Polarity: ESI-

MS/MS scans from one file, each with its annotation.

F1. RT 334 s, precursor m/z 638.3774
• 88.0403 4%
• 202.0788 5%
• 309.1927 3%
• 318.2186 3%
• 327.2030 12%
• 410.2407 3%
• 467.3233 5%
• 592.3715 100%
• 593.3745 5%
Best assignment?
The ion is C31H52N5O9-. Class: Peptidomimetics. (p = 0.99)

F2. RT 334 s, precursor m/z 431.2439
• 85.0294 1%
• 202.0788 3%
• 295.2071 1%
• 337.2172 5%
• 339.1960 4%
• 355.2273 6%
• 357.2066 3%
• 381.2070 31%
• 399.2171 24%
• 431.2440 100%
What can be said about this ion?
Fragment formulas: 399.2171 C24H31O5-, 381.2070 C24H29O4-, 355.2273 C23H31O3-, 337.2172 C23H29O2-. The ion is C25H35O6-. (p = 1.00)

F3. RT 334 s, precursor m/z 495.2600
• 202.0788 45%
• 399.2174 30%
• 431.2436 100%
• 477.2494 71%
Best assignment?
Fragments: 477.2494 C26H37O8-, 431.2436 C25H35O6-, 399.2174 C24H31O5-. The ion is C26H39O9-. (p = 0.93)

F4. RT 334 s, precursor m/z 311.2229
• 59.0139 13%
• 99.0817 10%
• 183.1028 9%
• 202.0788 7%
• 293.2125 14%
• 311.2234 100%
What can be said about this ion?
Assigned ions: 293.2125 C18H29O3-, 183.1028 C10H15O3-, 99.0817 C6H11O-, 59.0139 C2H3O2-. Ion C18H31O4-, likely [M-H]- of C18H32O4; structure open. (p = 0.96)

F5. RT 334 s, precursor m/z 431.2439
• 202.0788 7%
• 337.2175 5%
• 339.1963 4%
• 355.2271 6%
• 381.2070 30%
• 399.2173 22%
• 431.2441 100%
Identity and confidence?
Fragments: 399.2173 C24H31O5-, 381.2070 C24H29O4-. The ion is C25H35O6-. (p = 1.00)
